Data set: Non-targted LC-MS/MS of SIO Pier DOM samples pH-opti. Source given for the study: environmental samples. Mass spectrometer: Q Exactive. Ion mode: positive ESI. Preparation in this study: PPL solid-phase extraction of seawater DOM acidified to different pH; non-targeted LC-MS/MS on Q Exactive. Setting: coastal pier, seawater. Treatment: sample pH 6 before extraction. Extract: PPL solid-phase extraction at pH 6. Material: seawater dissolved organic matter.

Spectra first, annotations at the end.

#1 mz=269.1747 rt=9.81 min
195.138 100 C12H19O2+
251.201 25
109.101 24 C8H13+
95.085 20 C7H11+
149.133 17 C11H17+
121.101 13 C9H13+
269.174 13 C15H25O4+ precursor
139.075 12 C8H11O2+
135.080 11 C9H11O+
151.148 11 C11H19+
107.085 11 C8H11+
191.143 10 C13H19O+
123.117 10 C9H15+
137.096 9 C9H13O+
167.143 9 C11H19O+
81.070 9 C6H9+
193.160 9
135.117 9 C10H15+
125.096 8 C8H13O+
237.148 7 C14H21O3+
233.190 7
97.065 6 C6H9O+
119.086 6 C9H11+
175.148 6 C13H19+
215.179 6
111.080 5 C7H11O+
93.070 5 C7H9+
205.195 5
173.133 4 C13H17+
83.086 4 C6H11+
159.117 4 C12H15+
167.107 4 C10H15O2+
145.101 4 C11H13+
123.080 4 C8H11O+
153.091 4
191.179 4
#2 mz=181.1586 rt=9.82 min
181.158 100 C12H21O+ precursor
125.096 78 C8H13O+
97.065 21 C6H9O+
111.080 11 C7H11O+
116.972 8
139.988 8
107.085 5 C8H11+
135.117 5 C10H15+
125.060 4
121.101 4 C9H13+
163.111 4
98.984 3
111.968 3
139.112 3
83.086 3
123.080 3
81.070 3
95.085 3
#3 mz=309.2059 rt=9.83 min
115.039 100 C5H7O3+
193.122 76 C12H17O2+
281.211 62 C17H29O3+
221.117 54 C13H17O3+
165.054 37 C9H9O3+
179.106 29 C11H15O2+
253.143 29 C14H21O4+
137.060 28 C8H9O2+
175.112 24 C12H15O+
133.101 24 C10H13+
249.185 20 C16H25O2+
153.055 18 C8H9O3+
83.086 15 C6H11+
197.081 15 C10H13O4+
151.112 15 C10H15O+
309.205 14 C18H29O4+ precursor
147.117 13 C11H15+
119.086 11 C9H11+
239.128 11 C13H19O4+
225.148 11 C13H21O3+
87.044 10 C4H7O2+
165.091 9 C10H13O2+
161.096 9 C11H13O+
207.138 9 C13H19O2+
277.179 9 C17H25O3+
137.096 7 C9H13O+
123.044 7 C7H7O2+
291.195 7 C18H27O3+
221.190 7 C15H25O+
165.127 7 C11H17O+
177.128 6 C12H17O+
95.085 6 C7H11+
85.028 6 C4H5O2+
121.101 6 C9H13+
211.132 6 C12H19O3+
203.107 5
#4 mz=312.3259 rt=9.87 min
127.112 100 C8H15O+
312.326 86 C20H42NO+ precursor
155.143 67 C10H19O+
186.221 16 C12H28N+
158.190 9 C10H24N+
85.065 8 C5H9O+
95.085 4 C7H11+
113.096 3
#5 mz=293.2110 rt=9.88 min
293.210 100 C18H29O3+ precursor
151.112 16 C10H15O+
247.169 12 C16H23O2+
275.200 9 C18H27O2+
177.091 8 C11H13O2+
95.085 7 C7H11+
149.023 7
121.101 7 C9H13+
81.070 6 C6H9+
107.085 6 C8H11+
109.101 6 C8H13+
237.112 5
123.080 5 C8H11O+
93.070 4 C7H9+
275.164 4
119.086 4 C9H11+
133.101 4 C10H13+
109.065 3 C7H9O+
219.101 3
233.189 3 C16H25O+
139.112 3 C9H15O+
147.117 3 C11H15+
159.117 3 C12H15+
135.117 3 C10H15+
105.070 3 C8H9+
149.096 3 C10H13O+
247.206 3 C17H27O+
99.080 2 C6H11O+
83.086 2 C6H11+
163.111 2 C11H15O+
161.132 2 C12H17+
135.080 2 C9H11O+
97.065 2 C6H9O+
97.101 2 C7H13+
137.096 2 C9H13O+
237.147 2
#6 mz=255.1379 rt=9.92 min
105.033 100 C7H5O+
255.137 59 C17H19O2+ precursor
209.132 45 C16H17+
195.138 41
237.127 33 C17H17O+
227.143 33 C16H19O+
95.085 31 C7H11+
109.101 29 C8H13+
222.103 27 C16H14O+•
237.184 23
91.054 22 C7H7+
121.101 21 C9H13+
159.081 20 C11H11O+
81.070 19 C6H9+
194.108 17 C15H14+•
135.117 17 C10H15+
115.054 16 C9H7+
107.085 14 C8H11+
149.096 13 C10H13O+
214.126 13
197.132 13 C15H17+
199.076 12 C13H11O2+
83.086 12 C6H11+
123.117 12 C9H15+
131.085 11 C10H11+
135.080 11 C9H11O+
97.101 11 C7H13+
149.133 10
111.080 10 C7H11O+
93.070 10 C7H9+
97.065 9 C6H9O+
181.123 9
119.085 9 C9H11+
199.096 8
214.216 8
163.075 8 C10H11O2+
#7 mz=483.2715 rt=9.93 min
311.258 100 C19H35O3+
184.073 11 C9H12O4+•
155.010 11 C3H8O5P+
104.107 9
81.070 7 C6H9+
95.085 7 C7H11+
447.249 6
83.086 6 C6H11+
121.101 5 C9H13+
98.984 5 H4O4P+
97.101 5 C7H13+
135.117 5 C10H15+
109.101 4
237.221 4
185.077 4
#8 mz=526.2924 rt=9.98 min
385.273 100 C25H37O3+
93.070 27 C7H9+
91.054 22 C7H7+
95.085 21 C7H11+
81.070 20 C6H9+
119.086 18 C9H11+
145.101 17 C11H13+
79.054 17 C6H7+
117.070 17 C9H9+
105.070 16 C8H9+
107.085 16 C8H11+
133.101 14 C10H13+
354.279 13 C24H36NO+
131.086 13 C10H11+
98.984 12 H4O4P+
143.085 10 C11H11+
184.073 9 C5H15NO4P+
129.070 8 C10H9+
173.132 8 C13H17+
155.011 8 C3H8O5P+
171.116 7 C13H15+
161.132 7 C12H17+
198.053 6 C5H13NO5P+
157.100 6 C12H13+
343.752 6
147.117 6 C11H15+
135.080 6 C9H11O+
121.101 5 C9H13+
285.104 5
135.117 5 C10H15+
101.060 5 C5H9O2+
508.279 5
508.389 5
95.049 5 C6H7O+
109.101 5 C8H13+
523.454 4

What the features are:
1 (269.1747): Ion formula C15H25O4+; adduct and structure open. Confidence 0.99.
2 (181.1586): Ion formula C12H21O+; adduct and structure open. May be an in-source fragment. Confidence 1.00.
3 (309.2059): Ion formula C18H29O4+; adduct and structure open. Confidence 1.00.
4 (312.3259): Ion formula C20H42NO+; adduct and structure open. May be an in-source fragment.
5 (293.2110): Ion formula C18H29O3+; adduct and structure open. Confidence 1.00.
6 (255.1379): Ion formula C17H19O2+; adduct and structure open.
7 (483.2715): Likely formula C22H43O9P ([M+H]+, ion C22H44O9P+). Likely class: Glycerophospholipids.
8 (526.2924): Ion formula C27H45NO7P+; adduct and structure open. Likely class: Glycerophospholipids. Confidence 0.99.
